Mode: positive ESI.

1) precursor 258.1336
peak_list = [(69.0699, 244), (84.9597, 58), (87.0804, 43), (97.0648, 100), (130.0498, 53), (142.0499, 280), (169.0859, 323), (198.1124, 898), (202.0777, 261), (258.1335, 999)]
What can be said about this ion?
Ion formula C12H20NO5+; adduct and structure open. Likely class: Carboxylic acids and derivatives. Estimated probability 0.99. RT 3.5 min.
Peaks: 69.0699: C5H9+; 87.0804: C5H11O+; 97.0648: C6H9O+; 130.0498: C5H8NO3+; 142.0499: C6H8NO3+; 169.0859: C9H13O3+ (loss of C3H7NO2); 198.1124: C10H16NO3+ (loss of C2H4O2); 258.1335: C12H20NO5+ precursor

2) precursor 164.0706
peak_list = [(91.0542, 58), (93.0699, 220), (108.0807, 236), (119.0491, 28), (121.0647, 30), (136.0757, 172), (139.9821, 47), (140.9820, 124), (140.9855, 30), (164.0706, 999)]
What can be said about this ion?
Ion formula C9H10NO2+; adduct and structure open. Estimated probability 1.00. RT 4.3 min.
Peaks: 91.0542: C7H7+ (loss of C2H3NO2); 93.0699: C7H9+ (loss of C2HNO2); 108.0807: C7H10N+ (loss of C2O2); 119.0491: C8H7O+ (loss of CH3NO); 121.0647: C8H9O+ (loss of HNCO); 136.0757: C8H10NO+ (loss of CO); 164.0706: C9H10NO2+ precursor

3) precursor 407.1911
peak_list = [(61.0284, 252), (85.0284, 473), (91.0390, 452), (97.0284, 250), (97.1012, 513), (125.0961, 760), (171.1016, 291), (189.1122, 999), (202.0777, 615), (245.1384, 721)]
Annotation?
Ion formula C18H31O10+; adduct and structure open. Estimated probability 0.99. RT 4.0 min.
Peaks: 61.0284: C2H5O2+; 85.0284: C4H5O2+; 91.0390: C3H7O3+; 97.0284: C5H5O2+; 97.1012: C7H13+; 171.1016: C9H15O3+; 189.1122: C9H17O4+; 245.1384: C12H21O5+

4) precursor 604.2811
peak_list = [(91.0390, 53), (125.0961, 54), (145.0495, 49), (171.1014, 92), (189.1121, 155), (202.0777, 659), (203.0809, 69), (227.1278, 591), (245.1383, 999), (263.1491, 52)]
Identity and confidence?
C24H46NO16+; most likely C24H42O16 as [M+NH4]+. No structure assigned. Estimated probability 0.94. RT 3.7 min.
Peaks: 91.0390: C3H7O3+; 145.0495: C6H9O4+; 171.1014: C9H15O3+; 189.1121: C9H17O4+; 227.1278: C12H19O4+; 245.1383: C12H21O5+; 263.1491: C12H23O6+

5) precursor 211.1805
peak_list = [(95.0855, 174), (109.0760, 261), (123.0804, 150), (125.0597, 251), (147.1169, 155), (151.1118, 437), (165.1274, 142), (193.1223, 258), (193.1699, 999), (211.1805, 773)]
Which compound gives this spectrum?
Ion formula C12H23N2O+; adduct and structure open. Estimated probability 0.97. RT 4.4 min.
Peaks: 95.0855: C7H11+; 109.0760: C6H9N2+; 147.1169: C11H15+ (loss of CH8N2O); 151.1118: C10H15O+ (loss of C2H8N2); 165.1274: C11H17O+ (loss of CH6N2); 193.1699: C12H21N2+ (loss of H2O); 211.1805: C12H23N2O+ precursor

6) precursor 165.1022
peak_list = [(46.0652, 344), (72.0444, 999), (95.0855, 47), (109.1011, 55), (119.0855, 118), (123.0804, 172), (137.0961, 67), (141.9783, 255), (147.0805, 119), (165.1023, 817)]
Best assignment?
C9H13N2O+; most likely C9H12N2O as [M+H]+. No structure assigned. Estimated probability 0.94. RT 4.4 min.
Peaks: 46.0652: C2H8N+; 72.0444: C3H6NO+ (loss of C6H7N); 95.0855: C7H11+ (loss of C2H2N2O); 109.1011: C8H13+ (loss of CN2O); 165.1023: C9H13N2O+ precursor
Candidates for C9H12N2O [M+H]+, with the chance of each: Fenuron, CN(C)C(=O)Nc1ccccc1: 25%; not listed: 75%

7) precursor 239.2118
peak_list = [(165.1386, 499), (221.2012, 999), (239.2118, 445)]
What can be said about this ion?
C14H27N2O+; most likely C14H26N2O as [M+H]+. No structure assigned. Estimated probability 0.86. RT 4.5 min.
Peaks: 165.1386: C10H17N2+ (loss of C4H10O); 221.2012: C14H25N2+ (loss of H2O); 239.2118: C14H27N2O+ precursor

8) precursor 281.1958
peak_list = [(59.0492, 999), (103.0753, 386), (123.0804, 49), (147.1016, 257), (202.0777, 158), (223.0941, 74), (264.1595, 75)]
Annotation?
C13H29O6+; most likely C13H28O6 as [M+H]+. No structure assigned. Estimated probability 0.95. RT 4.1 min.
Peaks: 59.0492: C3H7O+; 103.0753: C5H11O2+; 147.1016: C7H15O3+
Candidates for C13H28O6 [M+H]+, with the chance of each: COCCOCCOCCOCC(C)OCCOC (in silico): 6%; COCCOCCOCCOCC(C)OCC(C)O (in silico): 6%; not listed: 88%

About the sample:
Source given for the study: environmental samples
Study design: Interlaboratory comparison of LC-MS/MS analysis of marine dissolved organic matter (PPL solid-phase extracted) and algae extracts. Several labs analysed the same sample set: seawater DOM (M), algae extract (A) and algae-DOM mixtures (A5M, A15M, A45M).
This injection: method: laboratory 19; extract: PPL solid-phase extraction; material: algae extract
Data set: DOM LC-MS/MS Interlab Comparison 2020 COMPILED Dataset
